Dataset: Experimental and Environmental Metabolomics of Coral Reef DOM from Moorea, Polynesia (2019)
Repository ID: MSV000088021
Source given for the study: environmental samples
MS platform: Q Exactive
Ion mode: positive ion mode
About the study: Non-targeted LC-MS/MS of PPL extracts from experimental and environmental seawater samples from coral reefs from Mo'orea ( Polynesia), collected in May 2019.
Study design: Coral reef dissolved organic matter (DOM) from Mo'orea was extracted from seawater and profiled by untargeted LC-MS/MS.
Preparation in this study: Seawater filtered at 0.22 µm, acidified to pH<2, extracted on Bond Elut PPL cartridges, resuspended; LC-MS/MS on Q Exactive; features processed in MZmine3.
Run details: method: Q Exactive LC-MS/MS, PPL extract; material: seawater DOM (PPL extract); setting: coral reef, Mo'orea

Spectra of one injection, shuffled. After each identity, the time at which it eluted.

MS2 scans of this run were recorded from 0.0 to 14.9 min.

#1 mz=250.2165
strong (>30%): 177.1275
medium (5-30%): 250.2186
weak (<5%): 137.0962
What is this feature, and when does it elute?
Ion formula C16H28NO+; adduct and structure open. RT = 7.3 min.
Peaks: m/z 177.1275 C12H17O+ (loss of C4H11N); m/z 250.2186 C16H28NO+ precursor

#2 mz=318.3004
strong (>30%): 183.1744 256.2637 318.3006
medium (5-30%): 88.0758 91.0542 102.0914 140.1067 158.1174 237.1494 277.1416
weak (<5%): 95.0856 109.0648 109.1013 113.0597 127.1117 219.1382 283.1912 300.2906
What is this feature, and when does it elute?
Ion formula C18H40NO3+; adduct and structure open. RT = 8.6 min.
Peaks: m/z 91.0542 C7H7+; m/z 95.0856 C7H11+; m/z 109.0648 C7H9O+; m/z 109.1013 C8H13+; m/z 113.0597 C6H9O2+; m/z 127.1117 C8H15O+ (loss of C10H25NO2); m/z 158.1174 C8H16NO2+ (loss of C10H24O); m/z 256.2637 C16H34NO+ (loss of C2H6O2); m/z 300.2906 C18H38NO2+ (loss of H2O); m/z 318.3006 C18H40NO3+ precursor

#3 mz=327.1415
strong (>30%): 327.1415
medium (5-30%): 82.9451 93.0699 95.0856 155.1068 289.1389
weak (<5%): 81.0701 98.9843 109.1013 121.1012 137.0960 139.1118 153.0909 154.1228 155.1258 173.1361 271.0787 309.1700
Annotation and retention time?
C14H24NaO7+; most likely C14H24O7 as [M+Na]+. No structure assigned. Class: Carboxylic acids and derivatives. Another ion of the same compound would help confirm this. RT = 8.7 min.
Peaks: m/z 81.0701 C6H9+; m/z 93.0699 C7H9+; m/z 95.0856 C7H11+; m/z 109.1013 C8H13+; m/z 121.1012 C9H13+; m/z 137.0960 C9H13O+ (loss of C5H11NaO6); m/z 139.1118 C9H15O+ (loss of C5H9NaO6); m/z 153.0909 C9H13O2+ (loss of C5H11NaO5); m/z 155.1068 C9H15O2+ (loss of C5H9NaO5); m/z 271.0787 C10H16NaO7+ (loss of C4H8); m/z 327.1415 C14H24NaO7+ precursor

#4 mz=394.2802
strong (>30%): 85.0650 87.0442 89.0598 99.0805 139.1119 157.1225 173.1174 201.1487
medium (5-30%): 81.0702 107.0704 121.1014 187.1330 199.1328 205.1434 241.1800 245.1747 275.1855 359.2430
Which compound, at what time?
C19H40NO7+; most likely C19H36O7 as [M+NH4]+. No structure assigned. RT = 8.3 min.
Peaks: m/z 81.0702 C6H9+; m/z 85.0650 C5H9O+; m/z 87.0442 C4H7O2+; m/z 89.0598 C4H9O2+; m/z 99.0805 C6H11O+; m/z 107.0704 C4H11O3+; m/z 121.1014 C9H13+; m/z 139.1119 C9H15O+; m/z 157.1225 C9H17O2+; m/z 173.1174 C9H17O3+; m/z 187.1330 C10H19O3+; m/z 199.1328 C11H19O3+ (loss of C8H21NO4); m/z 201.1487 C11H21O3+ (loss of C8H19NO4); m/z 205.1434 C10H21O4+ (loss of C9H19NO3); m/z 245.1747 C13H25O4+ (loss of C6H15NO3); m/z 275.1855 C14H27O5+ (loss of C5H13NO2); m/z 359.2430 C19H35O6+ (loss of H2O + NH3)

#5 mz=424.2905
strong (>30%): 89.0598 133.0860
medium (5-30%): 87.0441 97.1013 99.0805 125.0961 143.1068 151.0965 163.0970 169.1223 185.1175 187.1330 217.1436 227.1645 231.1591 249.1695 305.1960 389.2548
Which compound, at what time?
C20H42NO8+; most likely C20H38O8 as [M+NH4]+. No structure assigned. RT = 7.7 min.
Peaks: m/z 87.0441 C4H7O2+; m/z 89.0598 C4H9O2+; m/z 97.1013 C7H13+; m/z 99.0805 C6H11O+; m/z 125.0961 C8H13O+; m/z 133.0860 C6H13O3+; m/z 143.1068 C8H15O2+; m/z 151.0965 C6H15O4+; m/z 163.0970 C7H15O4+; m/z 169.1223 C10H17O2+; m/z 185.1175 C10H17O3+; m/z 187.1330 C10H19O3+; m/z 217.1436 C11H21O4+; m/z 227.1645 C13H23O3+ (loss of C7H19NO5); m/z 231.1591 C12H23O4+ (loss of C8H19NO4); m/z 249.1695 C12H25O5+ (loss of C8H17NO3); m/z 305.1960 C15H29O6+ (loss of C5H13NO2); m/z 389.2548 C20H37O7+ (loss of H2O + NH3)

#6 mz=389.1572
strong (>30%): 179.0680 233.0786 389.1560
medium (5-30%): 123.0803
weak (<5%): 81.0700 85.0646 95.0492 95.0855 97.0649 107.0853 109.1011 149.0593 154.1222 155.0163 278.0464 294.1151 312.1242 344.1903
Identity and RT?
C19H26NaO7+; most likely C19H26O7 as [M+Na]+. No structure assigned. RT = 8.3 min.
Peaks: m/z 95.0855 C7H11+; m/z 107.0853 C8H11+; m/z 123.0803 C8H11O+; m/z 179.0680 C8H12NaO3+; m/z 233.0786 C11H14NaO4+ (loss of C8H12O3); m/z 389.1560 C19H26NaO7+ precursor

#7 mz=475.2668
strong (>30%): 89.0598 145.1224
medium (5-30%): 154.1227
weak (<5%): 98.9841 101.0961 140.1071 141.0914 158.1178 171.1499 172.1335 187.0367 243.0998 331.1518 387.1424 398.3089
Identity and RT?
Ion formula C20H44O10P+; adduct and structure open. Class: Organic phosphoric acids and derivatives. RT = 8.7 min.
Peaks: m/z 89.0598 C4H9O2+; m/z 98.9841 H4O4P+; m/z 145.1224 C8H17O2+

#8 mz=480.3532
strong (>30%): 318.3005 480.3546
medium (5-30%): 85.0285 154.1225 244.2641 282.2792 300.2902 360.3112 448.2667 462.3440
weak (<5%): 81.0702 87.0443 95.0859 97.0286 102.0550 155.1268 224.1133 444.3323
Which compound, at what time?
Ion formula C24H50NO8+; adduct and structure open. RT = 9.1 min.
Peaks: m/z 85.0285 C4H5O2+; m/z 87.0443 C4H7O2+; m/z 95.0859 C7H11+; m/z 102.0550 C4H8NO2+; m/z 154.1225 C9H16NO+; m/z 244.2641 C15H34NO+; m/z 282.2792 C18H36NO+ (loss of C6H14O7); m/z 300.2902 C18H38NO2+ (loss of C6H12O6); m/z 318.3005 C18H40NO3+ (loss of C6H10O5); m/z 360.3112 C20H42NO4+ (loss of C4H8O4); m/z 462.3440 C24H48NO7+ (loss of H2O); m/z 480.3546 C24H50NO8+ precursor

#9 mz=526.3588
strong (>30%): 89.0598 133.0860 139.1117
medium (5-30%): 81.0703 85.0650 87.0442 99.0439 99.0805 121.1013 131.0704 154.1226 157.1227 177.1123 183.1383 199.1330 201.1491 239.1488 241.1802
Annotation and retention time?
Ion formula C25H52NO10+; adduct and structure open. RT = 8.3 min.
Peaks: m/z 81.0703 C6H9+; m/z 85.0650 C5H9O+; m/z 87.0442 C4H7O2+; m/z 89.0598 C4H9O2+; m/z 99.0439 C5H7O2+; m/z 99.0805 C6H11O+; m/z 121.1013 C9H13+; m/z 131.0704 C6H11O3+; m/z 133.0860 C6H13O3+; m/z 139.1117 C9H15O+; m/z 154.1226 C9H16NO+; m/z 157.1227 C9H17O2+; m/z 177.1123 C8H17O4+; m/z 183.1383 C11H19O2+; m/z 199.1330 C11H19O3+; m/z 201.1491 C11H21O3+; m/z 239.1488 C10H23O6+; m/z 241.1802 C14H25O3+

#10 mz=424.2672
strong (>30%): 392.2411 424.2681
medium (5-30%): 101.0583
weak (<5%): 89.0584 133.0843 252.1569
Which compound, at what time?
C21H39NNaO6+; most likely C21H39NO6 as [M+Na]+. No structure assigned. RT = 8.5 min.
Peaks: m/z 392.2411 C20H35NNaO5+ (loss of CH4O); m/z 424.2681 C21H39NNaO6+ precursor

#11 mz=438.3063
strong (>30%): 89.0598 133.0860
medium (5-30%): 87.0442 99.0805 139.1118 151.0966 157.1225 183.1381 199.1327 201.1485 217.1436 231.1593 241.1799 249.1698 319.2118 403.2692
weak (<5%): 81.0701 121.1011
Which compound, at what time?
C21H44NO8+; most likely C21H40O8 as [M+NH4]+. No structure assigned. RT = 8.4 min.
Peaks: m/z 81.0701 C6H9+; m/z 87.0442 C4H7O2+; m/z 89.0598 C4H9O2+; m/z 99.0805 C6H11O+; m/z 121.1011 C9H13+; m/z 133.0860 C6H13O3+; m/z 139.1118 C9H15O+; m/z 151.0966 C6H15O4+; m/z 157.1225 C9H17O2+; m/z 183.1381 C11H19O2+; m/z 199.1327 C11H19O3+; m/z 201.1485 C11H21O3+; m/z 217.1436 C11H21O4+; m/z 231.1593 C12H23O4+; m/z 249.1698 C12H25O5+ (loss of C9H19NO3); m/z 319.2118 C16H31O6+ (loss of C5H13NO2); m/z 403.2692 C21H39O7+ (loss of H2O + NH3)
